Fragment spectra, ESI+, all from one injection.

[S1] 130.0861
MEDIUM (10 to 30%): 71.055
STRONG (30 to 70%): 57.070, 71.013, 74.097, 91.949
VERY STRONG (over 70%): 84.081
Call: Ion C6H12NO2+, likely [M+H]+ of C6H11NO2; structure open. Estimated probability 0.91. Elutes at 22.5 min. Energy setting: 53.
Peak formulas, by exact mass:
  57.070: C4H9+ loss of C2H3NO2
  71.013: C3H3O2+ loss of C3H9N
  74.097: C4H12N+ loss of C2O2
  84.081: C5H10N+ loss of CH2O2
Candidates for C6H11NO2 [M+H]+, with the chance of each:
  21% Pipecolic acid, O=C(O)C1CCCCN1
  3% 2-imino-4-methylpentanoic acid, CC(C)CC(=N)C(=O)O
  76% not listed

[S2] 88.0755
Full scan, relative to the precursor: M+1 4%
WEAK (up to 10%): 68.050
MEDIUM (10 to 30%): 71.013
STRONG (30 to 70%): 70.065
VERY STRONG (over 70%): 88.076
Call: Ion C4H10NO+, likely [M+H]+ of C4H9NO; structure open. Estimated probability 0.93. Elutes at 22.7 min. Energy setting: 53.
Peak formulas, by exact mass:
  70.065: C4H8N+ loss of H2O
  88.076: C4H10NO+ precursor
Candidates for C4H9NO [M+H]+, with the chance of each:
  17% 2-(1-Aziridinyl)ethanol, OCCN1CC1
  6% pyrrolidin-3-ol, OC1CCNC1
  6% Morpholine, C1COCCN1
  4% 3-aminobutan-2-one, CC(=O)C(C)N
  67% not listed

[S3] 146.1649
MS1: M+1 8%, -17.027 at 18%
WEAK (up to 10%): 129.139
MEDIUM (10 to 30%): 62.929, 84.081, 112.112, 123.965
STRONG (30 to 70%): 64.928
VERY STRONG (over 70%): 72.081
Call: Neutral formula C7H19N3 ([M+H]+); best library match spermidine, SMILES NCCCCNCCCN. A positional isomer or stereoisomer could give the same spectrum. (Organic nitrogen compounds / Organonitrogen compounds). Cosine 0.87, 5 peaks. Elutes at 22.7 min. Energy setting: 53.
Peak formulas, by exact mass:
  72.081: C4H10N+ (*CCCCN)

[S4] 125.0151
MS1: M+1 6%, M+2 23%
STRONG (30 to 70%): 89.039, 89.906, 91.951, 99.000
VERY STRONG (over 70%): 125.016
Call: Ion formula C7H6Cl+; adduct and structure open. May be an in-source fragment. Estimated probability 0.97. Elutes at 22.7 min. Energy setting: 53.
Peak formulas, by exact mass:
  89.039: C7H5+ loss of HCl
  99.000: C5H4Cl+ loss of C2H2
  125.016: C7H6Cl+ precursor

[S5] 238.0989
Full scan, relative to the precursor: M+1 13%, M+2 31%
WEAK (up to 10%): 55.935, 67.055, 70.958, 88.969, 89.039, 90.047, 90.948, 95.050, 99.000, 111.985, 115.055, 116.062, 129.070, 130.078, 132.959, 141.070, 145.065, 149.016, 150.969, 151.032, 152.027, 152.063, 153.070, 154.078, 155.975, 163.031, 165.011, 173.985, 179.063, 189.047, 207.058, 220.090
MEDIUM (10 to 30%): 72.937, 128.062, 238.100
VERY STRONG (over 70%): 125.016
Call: Ion formula C13H17ClNO+; adduct and structure open. Class: Benzene and substituted derivatives. Estimated probability 1.00. Elutes at 22.8 min. Energy setting: 53.
Peak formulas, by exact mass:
  89.039: C7H5+
  99.000: C5H4Cl+
  115.055: C9H7+
  125.016: C7H6Cl+
  128.062: C10H8+•
  129.070: C10H9+
  163.031: C10H8Cl+ loss of C3H9NO
  179.063: C11H12Cl+ loss of C2H5NO
  207.058: C12H12ClO+ loss of CH5N
  220.090: C13H15ClN+ loss of H2O
  238.100: C13H17ClNO+ precursor

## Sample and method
Organism or sample type: Rattus norvegicus
Instrument: Thermo Q Exactive Orbitrap
Preparation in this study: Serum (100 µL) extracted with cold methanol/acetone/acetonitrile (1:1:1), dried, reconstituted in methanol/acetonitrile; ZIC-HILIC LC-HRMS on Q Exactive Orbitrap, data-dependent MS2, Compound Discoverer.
Material: serum
Treatment: fluoxetine
Health: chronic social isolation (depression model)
Time: 3 weeks treatment
Dose: 15 mg/kg/day
Data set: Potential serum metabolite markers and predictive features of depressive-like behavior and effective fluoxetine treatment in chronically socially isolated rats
